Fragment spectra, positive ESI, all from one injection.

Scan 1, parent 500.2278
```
(106.0282 31) = C6H4NO+
(122.0599 58) = C7H8NO+
(148.0387 421) = C8H6NO2+
(149.0424 40)
(161.0958 37) = C11H13O+
(190.0497 41) = C10H8NO3+
(202.0496 380) = C11H8NO3+
(203.0549 58)
(203.1427 51) = C14H19O+
(283.1328 56) = C18H19O3+
(301.1429 31) = C18H21O4+ loss of C9H13NO4
(346.1441 35)
(404.1871 33)
(453.2393 76)
(454.2427 30)
(482.2170 93) = C27H32NO7+ loss of H2O
(483.2192 28)
(500.2282 1000) = C27H34NO8+ (precursor)
```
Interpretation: Level 3: related to the [M+H]+ ion of 7-deacetylpyripyropene A, CC(=O)OCC1(C)C(OC(C)=O)CCC2(C)C1CC(O)C1(C)Oc3cc(-c4cccnc4)oc(=O)c3C(O)C21, with -C2H2O (-42.0106 Da). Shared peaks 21, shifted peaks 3. So [M+H]+ of C27H33NO8. The link is tentative. RT 199 s.

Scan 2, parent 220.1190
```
(110.0346 123) = C4H4N3O+ loss of C6H10N2
(134.0454 22)
(135.0296 386) = C5H3N4O+ loss of C5H11N
(152.0563 1000) = C5H6N5O+ loss of C5H8
(153.0406 196)
```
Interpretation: C10H14N5O+; most likely C10H13N5O as [M+H]+. No structure assigned. Likely class: Imidazopyrimidines. RT 151 s.
Ranked candidates for C10H13N5O [M+H]+: 2-amino-9-cyclopentyl-1H-purin-6-one, Nc1nc2c(ncn2C2CCCC2)c(=O)[nH]1 7%; 6-pent-4-enoxy-7H-purin-2-amine, C=CCCCOc1nc(N)nc2nc[nH]c12 4%; none of these 89%

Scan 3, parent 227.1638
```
(79.0533 443) = C6H7+ loss of C7H16O3
(81.0693 486) = C6H9+ loss of C7H14O3
(91.0546 523) = C7H7+ loss of C6H16O3
(93.0694 505) = C7H9+ loss of C6H14O3
(95.0852 495) = C7H11+ loss of C6H12O3
(105.0696 657) = C8H9+ loss of C5H14O3
(107.0849 1000) = C8H11+ loss of C5H12O3
(109.0651 361) = C7H9O+ loss of C6H14O2
(109.1007 522) = C8H13+ loss of C5H10O3
(119.0850 476) = C9H11+ loss of C4H12O3
(121.1003 582) = C9H13+ loss of C4H10O3
(123.0799 566) = C8H11O+ loss of C5H12O2
(131.0851 334) = C10H11+ loss of C3H12O3
(133.1002 399) = C10H13+ loss of C3H10O3
(145.1012 318) = C11H13+ loss of C2H10O3
(147.1156 359) = C11H15+ loss of C2H8O3
(149.0947 408) = C10H13O+ loss of C3H10O2
(151.1113 649) = C10H15O+ loss of C3H8O2
```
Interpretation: C13H23O3+; most likely C13H22O3 as [M+H]+. No structure assigned. RT 176 s.

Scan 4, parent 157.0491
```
(72.9378 48)
(83.0123 1000) = C4H3O2+ loss of C3H6O2
(84.0163 107)
(90.9470 47)
(93.0336 58) = C6H5O+ loss of CH2O2 + H2O
(101.0214 93)
(111.0437 900) = C6H7O2+ loss of CH2O2
(112.0495 80)
(139.0379 49) = C7H7O3+ loss of H2O
```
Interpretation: C7H9O4+; most likely C7H8O4 as [M+H]+. No structure assigned. RT 73 s.
Ranked candidates for C7H8O4 [M+H]+: Deoxypatulinic acid, O=C(O)CC1=COCCC1=O 9%; 2,5-bis(hydroxymethyl)pyran-4-one, O=c1cc(CO)occ1CO 5%; none of these 86%

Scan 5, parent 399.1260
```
(111.0440 30)
(139.0399 36)
(157.0495 27)
(179.0306 152) = C7H8NaO4+
(209.0788 81)
(211.0572 1000) = C8H12NaO5+ loss of C8H12O5
(211.0918 40)
(212.0620 111)
(231.0150 20)
```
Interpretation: The ion is C16H24NaO10+. RT 82 s.

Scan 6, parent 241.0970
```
(144.0435 22)
(158.0593 49) = C10H8NO+ loss of C4H5NO
(172.0387 128) = C10H6NO2+ loss of C4H7N
(185.0704 64) = C11H9N2O+ loss of C3H4O
(186.0545 37)
(190.0494 68)
(195.0548 27)
(213.0654 1000) = C12H9N2O2+ loss of C2H4
(213.1025 47) = C13H13N2O+ loss of CO
(214.0685 110)
(241.0969 946) = C14H13N2O2+ (precursor)
```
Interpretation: C14H13N2O2+; most likely C14H12N2O2 as [M+H]+. No structure assigned. RT 149 s.

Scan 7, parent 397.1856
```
(157.1001 108) = C12H13+
(159.0803 147) = C11H11O+
(169.1004 110) = C13H13+
(183.1158 132) = C14H15+
(211.1113 1000) = C15H15O+ loss of C5H14O7
(212.1155 171)
(213.0912 135) = C14H13O2+ loss of C6H16O6
(213.1269 292) = C15H17O+ loss of C5H12O7
(227.1432 220) = C16H19O+ loss of C4H10O7
(239.1421 91) = C17H19O+ loss of C3H10O7
(241.1592 92)
(255.1379 476) = C17H19O2+ loss of C3H10O6
(256.1415 99)
(257.1539 130) = C17H21O2+ loss of C3H8O6
(269.1546 142)
(273.1494 107)
(297.1500 96)
(299.1651 101)
```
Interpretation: C20H29O8+; most likely C20H28O8 as [M+H]+. No structure assigned. RT 203 s.

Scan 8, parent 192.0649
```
(76.0296 32)
(91.0543 30)
(93.0572 72)
(103.0411 286) = C7H5N+•
(104.0241 33)
(104.0446 26)
(116.0467 32)
(131.0364 31)
(144.0430 33)
(172.0379 54)
(177.0414 1000) = C9H7NO3+•
(178.0453 115)
(190.0463 33)
(192.0646 71) = C10H10NO3+ (precursor)
```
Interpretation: C10H10NO3+; most likely C10H9NO3 as [M+H]+. No structure assigned. RT 169 s.

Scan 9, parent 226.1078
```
(80.0495 486) = C5H6N+ loss of C6H10O4
(94.0639 215) = C6H8N+ loss of C5H8O4
(101.0597 98) = C5H9O2+ loss of C6H7NO2
(106.0644 302) = C7H8N+ loss of C4H8O4
(108.0438 758) = C6H6NO+ loss of C5H10O3
(118.0641 112) = C8H8N+ loss of C3H8O4
(120.0796 708) = C8H10N+ loss of C3H6O4
(122.0594 242) = C7H8NO+ loss of C4H8O3
(122.0956 120) = C8H12N+ loss of C3H4O4
(123.0803 84) = C8H11O+ loss of C3H5NO3
(131.0848 111) = C10H11+ loss of CH5NO4
(132.0802 130) = C9H10N+ loss of C2H6O4
(134.0961 247) = C9H12N+ loss of C2H4O4
(144.0788 104)
(148.0743 153) = C9H10NO+ loss of C2H6O3
(150.0909 1000) = C9H12NO+ loss of C2H4O3
(162.0919 269)
(180.1014 667) = C10H14NO2+ loss of CH2O2
```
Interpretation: C11H16NO4+; most likely C11H15NO4 as [M+H]+. No structure assigned. RT 158 s.

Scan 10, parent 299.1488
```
(91.0536 252) = C7H7+
(105.0692 343) = C8H9+ loss of C7H14O6
(117.0694 357) = C9H9+ loss of C6H14O6
(119.0850 341) = C9H11+ loss of C6H12O6
(129.0695 709) = C10H9+ loss of C5H14O6
(131.0845 619) = C10H11+ loss of C5H12O6
(133.1004 214) = C10H13+ loss of C5H10O6
(141.0695 498) = C11H9+ loss of C4H14O6
(142.0767 342) = C11H10+•
(143.0847 501) = C11H11+ loss of C4H12O6
(145.1006 507) = C11H13+ loss of C4H10O6
(155.0848 754) = C12H11+ loss of C3H12O6
(157.1004 300) = C12H13+ loss of C3H10O6
(171.1166 603) = C13H15+ loss of C2H8O6
(173.1316 528) = C13H17+ loss of C2H6O6
(183.1165 606) = C14H15+ loss of CH8O6
(201.1272 1000) = C14H17O+ loss of CH6O5
(235.1325 334) = C14H19O3+ loss of CH2O2 + H2O
```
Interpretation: C15H23O6+; most likely C15H22O6 as [M+H]+. No structure assigned. RT 187 s.

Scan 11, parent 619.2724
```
(289.1060 140) = C16H17O5+
(303.1218 45) = C17H19O5+
(304.1238 47)
(307.1162 37)
(309.1227 41)
(321.1303 1000)
(322.1344 136)
(323.1382 50)
(331.9545 34)
(393.9694 68)
(413.9792 66)
(415.9734 40)
(455.9906 81)
(475.9967 88)
(477.9906 139)
(540.0049 390)
(541.0052 42)
(558.0170 138)
```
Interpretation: The ion is C30H44NaO12+. RT 187 s.

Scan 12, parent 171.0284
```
(69.0318 49)
(83.0124 1000) = C4H3O2+ loss of C3H4O3
(97.0255 60)
(99.0074 133) = C4H3O3+ loss of C3H4O2
(109.0664 44)
(111.0432 32)
(123.0799 100)
(125.0230 521) = C6H5O3+ loss of CH2O2
(126.0264 70)
```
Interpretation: The ion is C7H7O5+. RT 32 s.

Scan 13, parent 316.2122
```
(81.0698 53) = C6H9+
(85.0645 142) = C5H9O+
(95.0860 47) = C7H11+
(99.0440 164) = C5H7O2+
(102.0902 245) = C5H12NO+
(111.0437 46) = C6H7O2+
(115.0384 129) = C5H7O3+
(123.1165 68) = C9H15+ loss of C7H15NO5
(126.0542 70) = C6H8NO2+ loss of C10H22O3
(144.0656 99) = C6H10NO3+ loss of C10H20O2
(149.0580 265)
(159.0642 507) = C7H11O4+ loss of C9H19NO
(176.0923 284)
(177.0941 49)
(179.1095 47)
(216.1228 1000) = C10H18NO4+ loss of C6H12O
(217.1246 96)
(316.2133 314) = C16H30NO5+ (precursor)
```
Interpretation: C16H30NO5+; most likely C16H29NO5 as [M+H]+. No structure assigned. RT 93 s.
Ranked candidates for C16H29NO5 [M+H]+: COC(=O)CCC(=O)OCCN1C(C)(C)CC(O)CC1(C)C 62%; C=C(CC(=O)OC)OOCCN1C(C)(C)CC(O)CC1(C)C 6%; COC(=O)CCC(=O)OCCN1C(C)(C)CCC(O)C1(C)C 3%; none of these 29%

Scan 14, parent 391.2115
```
(81.0688 287) = C6H9+
(109.0647 225) = C7H9O+
(131.0846 279) = C10H11+
(141.0671 198)
(142.0785 128)
(143.0842 165) = C11H11+
(145.0970 91)
(149.0231 1000) = C8H5O3+
(155.0838 148)
(171.0195 87)
(171.1166 181) = C13H15+
(173.1329 97)
(183.1145 173)
(184.1168 94)
(193.0681 292)
(201.1272 263) = C14H17O+ loss of C8H14O5
(229.1198 133)
(231.1016 413) = C14H15O3+ loss of C8H16O3
```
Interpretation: The ion is C22H31O6+. RT 187 s.
Ranked candidates for C22H30O6 [M+H]+: durumhemiketalolide B, C=C1C(=O)OC2CC1C1(O)CC(C)=CCCC(C)=CCCC2(COC(C)=O)O1 8%; CC(=O)OCC(=O)C1(O)C(O)CC2C3CCC4=CC(=O)CCC4C3CCC21C 4%; none of these 88%

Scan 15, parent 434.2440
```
(96.0798 33) = C6H10N+
(235.0981 7)
(263.0927 18)
(280.1190 14)
(319.0810 7)
(374.1981 77) = C24H26N2O2+•
(375.2014 24)
(378.1801 13) = C22H24N3O3+ loss of C4H8
(389.2225 59) = C25H29N2O2+ loss of CH3NO
(390.2240 16)
(406.2489 313) = C25H32N3O2+ loss of CO
(407.2522 92)
(408.2560 14)
(434.2437 1000) = C26H32N3O3+ (precursor)
```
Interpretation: C26H32N3O3+; most likely C26H31N3O3 as [M+H]+. No structure assigned. RT 196 s.
Ranked candidates for C26H31N3O3 [M+H]+: CC1(C)CC(=O)c2c(ccc3c4c([nH]c23)C(C)(C)C2CC35CCCN3CC2(C4)NC5=O)O1 19%; CC1(C)C=Cc2c(ccc3c2NC(=O)C32CC34CN5CCCC5(CC3C2(C)C)C(=O)N4)O1 (in silico) 4%; none of these 77%

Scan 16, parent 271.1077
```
(198.0535 31)
(225.0654 127) = C13H9N2O2+ loss of C2H6O
(226.0673 22)
(253.0968 1000) = C15H13N2O2+ loss of H2O
(254.0999 147)
(271.1066 22) = C15H15N2O3+ (precursor)
```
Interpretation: C15H15N2O3+; most likely C15H14N2O3 as [M+H]+. No structure assigned. RT 160 s.
Ranked candidates for C15H14N2O3 [M+H]+: O=C1c2c([nH]c3ccccc3c2=O)C2(O)CCCCN12 (in silico) 8%; Cn1c2c(c(=O)c3ccccc31)C(=O)N1CCCC21O 7%; none of these 85%

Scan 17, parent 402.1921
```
(106.0401 56) = C5H4N3+
(108.0548 184) = C5H6N3+
(130.0646 69) = C9H8N+
(144.0798 174) = C10H10N+
(145.0755 237) = C9H9N2+
(162.0296 183) = C7H4N3O2+
(162.0651 73) = C8H8N3O+
(163.0612 143) = C7H7N4O+
(169.0758 56) = C11H9N2+
(171.0908 273) = C11H11N2+
(190.0615 98)
(191.0560 104) = C8H7N4O2+
(199.0865 66) = C12H11N2O+
(306.1337 55) = C17H16N5O+ loss of C6H8O
(316.1186 79) = C18H14N5O+ loss of C5H10O
(334.1302 1000) = C18H16N5O2+ loss of C5H8
(335.1327 225)
(402.1941 125) = C23H24N5O2+ (precursor)
```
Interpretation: C23H24N5O2+; most likely C23H23N5O2 as [M+H]+. No structure assigned. RT 205 s.
Ranked candidates for C23H23N5O2 [M+H]+: C=CC(C)(C)n1cnc(C=C2NC(=O)C3Cc4c([nH]c5ccccc45)CN3C2=O)c1 (in silico) 6%; C=CC(C)(C)C12C=c3c(O)nc(=Cc4cnc[nH]4)c(=O)n3C1N(C)c1ccccc12 (in silico) 5%; none of these 89%

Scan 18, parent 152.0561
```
(82.0401 67)
(93.0070 24)
(107.0345 75)
(109.0526 20)
(110.0341 363) = C4H4N3O+ loss of CH2N2
(128.0441 59)
(134.0461 44) = C5H4N5+ loss of H2O
(135.0296 1000) = C5H3N4O+ loss of NH3
(136.0325 48)
(152.0556 286) = C5H6N5O+ (precursor)
```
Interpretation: [M+H]+ of guanine (C5H5N5O); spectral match. Nc1nc(=O)c2[nH]cnc2[nH]1 The spectrum does not separate it from Isoguanine (Nc1nc(=O)[nH]c2nc[nH]c12). (Imidazopyrimidines). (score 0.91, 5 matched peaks). RT 152 s.

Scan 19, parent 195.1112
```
(80.0499 47) = C5H6N+ loss of C5H9NO2
(91.0533 82) = C7H7+ loss of C3H8N2O2
(94.0643 40)
(103.0522 32)
(107.0593 85) = C6H7N2+ loss of C4H8O2
(108.0677 29)
(117.0677 44)
(119.0901 49)
(121.0740 149)
(122.0827 332) = C7H10N2+•
(123.0900 292)
(135.0906 120) = C8H11N2+ loss of C2H4O2
(136.0966 58)
(139.0846 49)
(147.0869 34)
(149.1070 1000) = C9H13N2+ loss of CH2O2
(150.1076 64)
(177.1027 52)
```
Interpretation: C10H15N2O2+; most likely C10H14N2O2 as [M+H]+. No structure assigned. RT 156 s.
Ranked candidates for C10H14N2O2 [M+H]+: 4-(5,6-dimethylpyrazin-2-yl)butanoic acid, Cc1ncc(CCCC(=O)O)nc1C 10%; Cc1cnc(C)c(CCCC(=O)O)n1 (in silico) 7%; Cc1cnc(CCCC(=O)O)c(C)n1 (in silico) 4%; none of these 79%

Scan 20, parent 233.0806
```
(68.9961 21) = C3HO2+ loss of C10H12O2
(85.0280 116) = C4H5O2+ loss of C9H8O2
(91.0540 30) = C7H7+ loss of C6H6O4
(105.0687 20) = C8H9+ loss of C5H4O4
(107.0855 20)
(115.0531 24) = C9H7+ loss of C4H6O4
(119.0470 29)
(121.1011 24)
(123.0433 135) = C7H7O2+ loss of C6H6O2
(124.0526 81)
(135.0800 25) = C9H11O+ loss of C4H2O3
(145.0650 50) = C10H9O+ loss of C3H4O3
(147.0435 110) = C9H7O2+ loss of C4H6O2
(149.0576 28)
(151.0191 21)
(161.0600 35) = C10H9O2+ loss of C3H4O2
(173.0601 34)
(233.0811 1000) = C13H13O4+ (precursor)
```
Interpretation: C13H13O4+; most likely C13H12O4 as [M+H]+. No structure assigned. RT 161 s.
Ranked candidates for C13H12O4 [M+H]+: 2-[(3,5-dihydroxyphenyl)methyl]-6-methylpyran-4-one, Cc1cc(=O)cc(Cc2cc(O)cc(O)c2)o1 36%; none of these 64%

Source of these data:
Source: Penicillium expansum
Acquired on: impact HD
Preparation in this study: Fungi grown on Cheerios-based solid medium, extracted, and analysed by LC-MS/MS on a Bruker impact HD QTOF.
Run details: material: fungal culture extract; medium: Cheerios-based medium
Data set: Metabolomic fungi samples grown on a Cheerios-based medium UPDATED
